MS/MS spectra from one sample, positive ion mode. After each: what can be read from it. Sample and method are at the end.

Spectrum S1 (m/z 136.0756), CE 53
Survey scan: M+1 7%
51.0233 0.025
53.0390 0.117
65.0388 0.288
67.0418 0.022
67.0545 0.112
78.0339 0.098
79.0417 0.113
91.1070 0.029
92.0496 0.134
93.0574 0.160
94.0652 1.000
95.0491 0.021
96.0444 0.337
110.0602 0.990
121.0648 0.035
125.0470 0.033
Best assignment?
The ion is C8H10NO+. Confidence 1.00. tR 599 s.
Fragment ions: 110.0602 C6H8NO+ loss of C2H2; 96.0444 C5H6NO+ loss of C3H4; 94.0652 C6H8N+ loss of C2H2O; 93.0574 C6H7N+•; 92.0496 C6H6N+ loss of C2H4O; 79.0417 C5H5N+•; 78.0339 C5H4N+ loss of C3H6O; 67.0545 C5H7+ loss of C3H3NO; 65.0388 C5H5+ loss of C3H5NO; 53.0390 C4H5+ loss of C4H5NO

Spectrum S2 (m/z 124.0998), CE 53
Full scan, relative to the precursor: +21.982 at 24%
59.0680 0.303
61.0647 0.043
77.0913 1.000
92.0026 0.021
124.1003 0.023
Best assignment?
No annotation. tR 606 s.

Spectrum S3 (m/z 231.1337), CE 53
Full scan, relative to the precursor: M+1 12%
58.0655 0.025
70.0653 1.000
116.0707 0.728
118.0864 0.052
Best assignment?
The ion is C10H19N2O4+. Class: Carboxylic acids and derivatives. Confidence 0.99. tR 612 s.
Fragment ions: 118.0864 C5H12NO2+; 116.0707 C5H10NO2+; 70.0653 C4H8N+

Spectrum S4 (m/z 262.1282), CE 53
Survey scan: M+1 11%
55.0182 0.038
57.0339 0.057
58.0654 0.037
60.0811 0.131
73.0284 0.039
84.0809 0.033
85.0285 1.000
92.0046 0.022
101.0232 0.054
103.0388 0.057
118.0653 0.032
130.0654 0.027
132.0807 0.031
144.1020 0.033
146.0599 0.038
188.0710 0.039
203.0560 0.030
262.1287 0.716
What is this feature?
Fragments are those of a acylcarnitine. Mass fits CAR 4:1;O2, C11H19NO6, as [M+H]+. tR 619 s.
Fragment ions: 262.1287 C11H20NO6+ precursor; 103.0388 C4H7O3+; 101.0232 C4H5O3+; 85.0285 C4H5O2+; 60.0811 C3H10N+; 57.0339 C3H5O+

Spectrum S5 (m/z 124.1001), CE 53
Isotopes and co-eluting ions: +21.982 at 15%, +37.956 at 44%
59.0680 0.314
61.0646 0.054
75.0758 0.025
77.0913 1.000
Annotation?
Unknown. tR 628 s.

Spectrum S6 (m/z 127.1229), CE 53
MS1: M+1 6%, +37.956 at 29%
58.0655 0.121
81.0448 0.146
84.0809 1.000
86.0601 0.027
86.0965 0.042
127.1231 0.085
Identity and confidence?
Ion C7H15N2+, likely [M+H]+ of C7H14N2; structure open. Confidence 0.72. tR 631 s.
Fragment ions: 127.1231 C7H15N2+ precursor; 86.0965 C5H12N+ loss of C2H3N; 84.0809 C5H10N+ loss of C2H5N; 58.0655 C3H8N+ loss of C4H7N

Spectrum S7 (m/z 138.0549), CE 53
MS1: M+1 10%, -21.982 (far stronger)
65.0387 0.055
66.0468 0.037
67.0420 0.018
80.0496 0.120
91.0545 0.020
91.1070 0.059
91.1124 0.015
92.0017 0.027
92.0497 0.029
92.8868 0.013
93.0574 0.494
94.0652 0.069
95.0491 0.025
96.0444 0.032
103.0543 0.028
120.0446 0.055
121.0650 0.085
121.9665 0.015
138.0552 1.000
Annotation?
The ion is C7H8NO2+. Class: Pyridines and derivatives. Confidence 1.00. tR 631 s.
Fragment ions: 138.0552 C7H8NO2+ precursor; 120.0446 C7H6NO+ loss of H2O; 96.0444 C5H6NO+ loss of C2H2O; 95.0491 C6H7O+ loss of HNCO; 94.0652 C6H8N+ loss of CO2; 93.0574 C6H7N+•; 92.0497 C6H6N+ loss of CH2O2; 80.0496 C5H6N+ loss of C2H2O2; 65.0387 C5H5+ loss of C2H3NO2

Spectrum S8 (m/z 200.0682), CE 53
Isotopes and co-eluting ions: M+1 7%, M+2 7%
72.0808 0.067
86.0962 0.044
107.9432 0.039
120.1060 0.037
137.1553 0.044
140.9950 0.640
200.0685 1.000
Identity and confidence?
The ion is C7H15KNO3+. Class: Organonitrogen compounds. Another ion of the same compound would help confirm this. Confidence 0.98. tR 640 s.
Fragment ions: 200.0685 C7H15KNO3+ precursor; 140.9950 C4H6KO3+ loss of C3H9N; 86.0962 C5H12N+; 72.0808 C4H10N+

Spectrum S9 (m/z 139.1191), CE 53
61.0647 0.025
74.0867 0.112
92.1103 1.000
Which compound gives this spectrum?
No confident match or formula. tR 644 s.

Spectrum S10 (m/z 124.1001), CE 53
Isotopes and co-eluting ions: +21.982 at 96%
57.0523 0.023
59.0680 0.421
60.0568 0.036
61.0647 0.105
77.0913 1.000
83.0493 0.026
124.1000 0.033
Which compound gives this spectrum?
Unassigned. tR 650 s.

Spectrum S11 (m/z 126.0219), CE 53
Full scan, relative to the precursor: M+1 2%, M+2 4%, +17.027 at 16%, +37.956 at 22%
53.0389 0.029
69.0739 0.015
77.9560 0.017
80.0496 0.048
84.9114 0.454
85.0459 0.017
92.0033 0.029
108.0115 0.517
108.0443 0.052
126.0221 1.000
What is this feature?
The ion is C2H8NO3S+. Class: Organic sulfonic acids and derivatives. Possibly formed in the source. Confidence 0.99. tR 653 s.
Fragment ions: 126.0221 C2H8NO3S+ precursor; 108.0115 C2H6NO2S+ loss of H2O

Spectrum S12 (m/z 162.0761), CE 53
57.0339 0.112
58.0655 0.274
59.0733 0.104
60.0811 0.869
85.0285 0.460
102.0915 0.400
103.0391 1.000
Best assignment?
The ion is C6H12NO4+. Confidence 1.00. tR 654 s.
Fragment ions: 103.0391 C4H7O3+ loss of C2H5NO; 85.0285 C4H5O2+ loss of C2H7NO2; 60.0811 C3H10N+; 58.0655 C3H8N+; 57.0339 C3H5O+
Possible structures for C6H11NO4 [M+H]+ (probability): 3-aminoadipic acid, NC(CCC(=O)O)CC(=O)O 0.05; Aminoadipate, NC(CCCC(=O)O)C(=O)O 0.04; 6-amino-4-hydroxy-6-oxohexanoic acid, NC(=O)CC(O)CCC(=O)O 0.04; none of these 0.87

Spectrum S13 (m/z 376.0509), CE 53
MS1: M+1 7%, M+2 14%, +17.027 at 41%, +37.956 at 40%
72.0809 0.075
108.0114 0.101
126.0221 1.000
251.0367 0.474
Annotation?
Unassigned. tR 659 s.

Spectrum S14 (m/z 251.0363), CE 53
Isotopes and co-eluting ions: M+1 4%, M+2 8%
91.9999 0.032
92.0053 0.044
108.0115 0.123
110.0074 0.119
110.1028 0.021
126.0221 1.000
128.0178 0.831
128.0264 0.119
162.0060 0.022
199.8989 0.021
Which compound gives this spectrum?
The ion is C4H15N2O6S2+. Confidence 0.99. tR 660 s.
Fragment ions: 126.0221 C2H8NO3S+; 108.0115 C2H6NO2S+

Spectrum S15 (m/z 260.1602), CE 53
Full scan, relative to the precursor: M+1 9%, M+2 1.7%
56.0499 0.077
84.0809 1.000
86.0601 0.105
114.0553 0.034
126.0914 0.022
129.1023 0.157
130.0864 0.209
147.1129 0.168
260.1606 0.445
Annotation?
Ion C11H22N3O4+, likely [M+H]+ of C11H21N3O4; structure open. Class: Carboxylic acids and derivatives. Confidence 0.99. tR 670 s.
Fragment ions: 260.1606 C11H22N3O4+ precursor; 147.1129 C6H15N2O2+; 130.0864 C6H12NO2+; 129.1023 C6H13N2O+; 86.0601 C4H8NO+; 84.0809 C5H10N+; 56.0499 C3H6N+
Possible structures for C11H21N3O4 [M+H]+ (probability): CC(=O)NC(C)C(=O)NC(CCCCN)C(=O)O (in silico) 0.16; none of these 0.84

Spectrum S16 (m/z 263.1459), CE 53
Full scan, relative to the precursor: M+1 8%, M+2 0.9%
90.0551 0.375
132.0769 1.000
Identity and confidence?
The ion is C8H19N6O4+. Class: Carboxylic acids and derivatives. Confidence 1.00. tR 672 s.
Fragment ions: 132.0769 C4H10N3O2+; 90.0551 C3H8NO2+

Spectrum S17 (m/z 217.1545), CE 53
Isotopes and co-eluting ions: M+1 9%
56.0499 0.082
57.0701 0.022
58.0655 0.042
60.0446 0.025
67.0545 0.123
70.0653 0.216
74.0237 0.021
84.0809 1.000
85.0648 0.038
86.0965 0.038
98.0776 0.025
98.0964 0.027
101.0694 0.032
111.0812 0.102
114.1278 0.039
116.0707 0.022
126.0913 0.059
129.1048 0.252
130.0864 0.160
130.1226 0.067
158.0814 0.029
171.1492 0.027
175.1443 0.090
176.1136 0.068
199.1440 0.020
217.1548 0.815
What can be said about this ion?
Ion C10H21N2O3+, likely [M+H]+ of C10H20N2O3; structure open. Confidence 0.98. tR 673 s.
Fragment ions: 217.1548 C10H21N2O3+ precursor; 175.1443 C8H19N2O2+ loss of C2H2O; 130.1226 C7H16NO+ loss of C3H5NO2; 130.0864 C6H12NO2+ loss of C4H9NO; 126.0913 C7H12NO+ loss of C3H9NO2; 111.0812 C7H11O+; 84.0809 C5H10N+; 70.0653 C4H8N+; 67.0545 C5H7+; 58.0655 C3H8N+; 56.0499 C3H6N+
Possible structures for C10H20N2O3 [M+H]+ (probability): N2-acetyl,N6,N6-dimethyllysine, CC(=O)NC(CCCCN(C)C)C(=O)O 0.48; none of these 0.52

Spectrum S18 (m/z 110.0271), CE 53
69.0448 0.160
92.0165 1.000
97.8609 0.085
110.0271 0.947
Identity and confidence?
Ion C2H8NO2S+, likely [M+H]+ of C2H7NO2S; structure open. Confidence 0.98. tR 682 s.
Fragment ions: 110.0271 C2H8NO2S+ precursor; 92.0165 C2H6NOS+ loss of H2O
Possible structures for C2H7NO2S [M+H]+ (probability): Hypotaurine, NCCS(=O)O 0.21; none of these 0.79

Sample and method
MS platform: Thermo Q Exactive Orbitrap
Run details: run type: pooled QC; treatment group: Quality Control; chromatography: HILIC; Merck SeQuant ZIC-HILIC (150 x 2.1 mm, 5 µm); sample source: Quality Control
Data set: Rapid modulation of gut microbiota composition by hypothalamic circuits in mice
